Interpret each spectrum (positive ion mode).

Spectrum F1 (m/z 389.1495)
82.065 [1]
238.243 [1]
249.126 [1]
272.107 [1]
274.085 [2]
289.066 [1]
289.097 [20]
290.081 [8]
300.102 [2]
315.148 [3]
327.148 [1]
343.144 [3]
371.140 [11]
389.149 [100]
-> Composition C23H21N2O4+; not identified further. (p = 0.98). It comes off at 3.1 min.
Assigned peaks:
  m/z 389.149 C23H21N2O4+ precursor
  m/z 371.140 C23H19N2O3+ loss of H2O
  m/z 343.144 C22H19N2O2+ loss of CH2O2
  m/z 327.148 C22H19N2O+ loss of CH2O3
  m/z 315.148 C21H19N2O+ loss of C2H2O3
  m/z 300.102 C20H14NO2+ loss of C3H7NO2
  m/z 290.081 C18H12NO3+ loss of C5H9NO
  m/z 289.097 C18H13N2O2+
  m/z 274.085 C18H12NO2+
  m/z 272.107 C19H14NO+

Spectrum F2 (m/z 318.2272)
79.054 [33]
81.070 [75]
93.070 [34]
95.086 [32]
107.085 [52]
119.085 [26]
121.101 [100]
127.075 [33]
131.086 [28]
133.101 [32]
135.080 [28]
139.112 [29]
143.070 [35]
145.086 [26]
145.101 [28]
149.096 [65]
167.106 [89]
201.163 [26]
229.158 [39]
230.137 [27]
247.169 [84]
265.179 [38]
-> Likely formula C16H28O5 ([M+NH4]+, ion C16H32NO5+). (p = 0.95). It comes off at 3.1 min.
Assigned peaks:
  m/z 265.179 C16H25O3+ loss of 2 H2O + NH3
  m/z 247.169 C16H23O2+ loss of H9NO3
  m/z 229.158 C16H21O+ loss of H11NO4
  m/z 201.163 C15H21+
  m/z 167.106 C10H15O2+
  m/z 149.096 C10H13O+
  m/z 145.101 C11H13+
  m/z 145.086 C7H13O3+
  m/z 143.070 C7H11O3+
  m/z 139.112 C9H15O+
  m/z 135.080 C9H11O+
  m/z 133.101 C10H13+
  m/z 131.086 C10H11+
  m/z 127.075 C7H11O2+
  m/z 121.101 C9H13+
  m/z 119.085 C9H11+
  m/z 107.085 C8H11+
  m/z 95.086 C7H11+
  m/z 93.070 C7H9+
  m/z 81.070 C6H9+
  m/z 79.054 C6H7+

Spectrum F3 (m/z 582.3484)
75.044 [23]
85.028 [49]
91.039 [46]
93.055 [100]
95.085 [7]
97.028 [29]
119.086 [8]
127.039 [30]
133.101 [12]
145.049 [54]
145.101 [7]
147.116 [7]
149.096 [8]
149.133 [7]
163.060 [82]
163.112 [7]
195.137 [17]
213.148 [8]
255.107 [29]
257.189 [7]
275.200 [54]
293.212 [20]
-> Likely formula C27H48O12 ([M+NH4]+, ion C27H52NO12+). (p = 0.94). It comes off at 3.2 min.
Assigned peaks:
  m/z 293.212 C18H29O3+
  m/z 275.200 C18H27O2+
  m/z 257.189 C18H25O+
  m/z 255.107 C9H19O8+
  m/z 213.148 C12H21O3+
  m/z 195.137 C12H19O2+
  m/z 163.112 C11H15O+
  m/z 163.060 C6H11O5+
  m/z 149.133 C11H17+
  m/z 149.096 C10H13O+
  m/z 147.116 C11H15+
  m/z 145.101 C11H13+
  m/z 145.049 C6H9O4+
  m/z 133.101 C10H13+
  m/z 127.039 C6H7O3+
  m/z 119.086 C9H11+
  m/z 97.028 C5H5O2+
  m/z 95.085 C7H11+
  m/z 93.055 C3H9O3+
  m/z 91.039 C3H7O3+
  m/z 85.028 C4H5O2+
  m/z 75.044 C3H7O2+

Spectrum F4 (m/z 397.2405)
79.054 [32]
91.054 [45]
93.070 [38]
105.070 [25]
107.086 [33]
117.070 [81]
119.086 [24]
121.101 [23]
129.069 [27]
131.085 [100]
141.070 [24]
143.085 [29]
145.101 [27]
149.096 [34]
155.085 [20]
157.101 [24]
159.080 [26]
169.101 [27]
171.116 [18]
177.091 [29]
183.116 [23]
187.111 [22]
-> Formula only (level 4): ion C22H37O4S+; adduct uncertain. It comes off at 3.4 min.
Assigned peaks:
  m/z 187.111 C13H15O+
  m/z 183.116 C14H15+
  m/z 177.091 C11H13O2+
  m/z 171.116 C13H15+
  m/z 169.101 C13H13+
  m/z 159.080 C11H11O+
  m/z 157.101 C12H13+
  m/z 155.085 C12H11+
  m/z 149.096 C10H13O+
  m/z 145.101 C11H13+
  m/z 143.085 C11H11+
  m/z 141.070 C11H9+
  m/z 131.085 C10H11+
  m/z 129.069 C10H9+
  m/z 121.101 C9H13+
  m/z 119.086 C9H11+
  m/z 117.070 C9H9+
  m/z 107.086 C8H11+
  m/z 105.070 C8H9+
  m/z 93.070 C7H9+
  m/z 91.054 C7H7+
  m/z 79.054 C6H7+

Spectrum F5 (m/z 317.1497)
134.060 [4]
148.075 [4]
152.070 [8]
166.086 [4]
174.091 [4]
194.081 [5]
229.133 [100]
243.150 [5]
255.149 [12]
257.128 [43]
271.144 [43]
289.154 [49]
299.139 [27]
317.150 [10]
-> Likely formula C17H20N2O4 ([M+H]+, ion C17H21N2O4+). (p = 0.86). It comes off at 3.1 min.
Assigned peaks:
  m/z 317.150 C17H21N2O4+ precursor
  m/z 299.139 C17H19N2O3+ loss of H2O
  m/z 289.154 C16H21N2O3+ loss of CO
  m/z 271.144 C16H19N2O2+ loss of CH2O2
  m/z 257.128 C15H17N2O2+ loss of C2H4O2
  m/z 255.149 C16H19N2O+ loss of CH2O3
  m/z 243.150 C15H19N2O+ loss of C2H2O3
  m/z 229.133 C14H17N2O+ loss of C3H4O3
  m/z 194.081 C10H12NO3+
  m/z 174.091 C11H12NO+
  m/z 152.070 C8H10NO2+
  m/z 148.075 C9H10NO+
  m/z 134.060 C8H8NO+
Structure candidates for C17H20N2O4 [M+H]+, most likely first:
  CCC1=C(C)C(=O)NC1=Cc1[nH]c(C=O)c(CCC(=O)O)c1C (in silico), p=0.11
  CCC1=C(C)C(=Cc2[nH]c(C=O)c(CCC(=O)O)c2C)NC1=O (in silico), p=0.05
  not listed, p=0.84

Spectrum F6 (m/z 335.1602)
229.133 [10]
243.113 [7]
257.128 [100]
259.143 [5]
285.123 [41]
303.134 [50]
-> Likely formula C17H22N2O5 ([M+H]+, ion C17H23N2O5+). (p = 0.93). It comes off at 3.1 min.
Assigned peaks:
  m/z 303.134 C16H19N2O4+ loss of CH4O
  m/z 285.123 C16H17N2O3+ loss of CH6O2
  m/z 259.143 C15H19N2O2+ loss of C2H4O3
  m/z 257.128 C15H17N2O2+ loss of C2H6O3
  m/z 243.113 C14H15N2O2+ loss of C3H8O3
  m/z 229.133 C14H17N2O+

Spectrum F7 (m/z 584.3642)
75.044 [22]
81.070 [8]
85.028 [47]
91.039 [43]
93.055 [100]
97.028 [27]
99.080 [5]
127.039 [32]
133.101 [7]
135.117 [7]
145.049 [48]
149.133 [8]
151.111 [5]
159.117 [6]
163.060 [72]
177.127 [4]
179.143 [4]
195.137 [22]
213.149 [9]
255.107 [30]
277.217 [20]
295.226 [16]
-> Likely formula C27H50O12 ([M+NH4]+, ion C27H54NO12+). (p = 0.98). It comes off at 3.3 min.
Assigned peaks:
  m/z 295.226 C18H31O3+
  m/z 277.217 C18H29O2+
  m/z 255.107 C9H19O8+
  m/z 213.149 C12H21O3+
  m/z 195.137 C12H19O2+
  m/z 179.143 C12H19O+
  m/z 177.127 C12H17O+
  m/z 163.060 C6H11O5+
  m/z 159.117 C12H15+
  m/z 151.111 C10H15O+
  m/z 149.133 C11H17+
  m/z 145.049 C6H9O4+
  m/z 135.117 C10H15+
  m/z 133.101 C10H13+
  m/z 127.039 C6H7O3+
  m/z 99.080 C6H11O+
  m/z 97.028 C5H5O2+
  m/z 93.055 C3H9O3+
  m/z 91.039 C3H7O3+
  m/z 85.028 C4H5O2+
  m/z 81.070 C6H9+
  m/z 75.044 C3H7O2+

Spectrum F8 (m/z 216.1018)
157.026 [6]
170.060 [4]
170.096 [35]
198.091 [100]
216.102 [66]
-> Likely formula C13H13NO2 ([M+H]+, ion C13H14NO2+). (p = 0.99). It comes off at 3.2 min.
Assigned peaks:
  m/z 216.102 C13H14NO2+ precursor
  m/z 198.091 C13H12NO+ loss of H2O
  m/z 170.096 C12H12N+ loss of CH2O2

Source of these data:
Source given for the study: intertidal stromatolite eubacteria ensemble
Instrument: Q Exactive
Preparation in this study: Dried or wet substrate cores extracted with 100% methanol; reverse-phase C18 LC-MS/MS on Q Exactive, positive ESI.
Extract: methanol (100%)
Time: day 2
Method: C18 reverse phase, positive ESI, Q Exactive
Setting: Middle of pool
Core depth: top
Material: stromatolite substrate core
Study: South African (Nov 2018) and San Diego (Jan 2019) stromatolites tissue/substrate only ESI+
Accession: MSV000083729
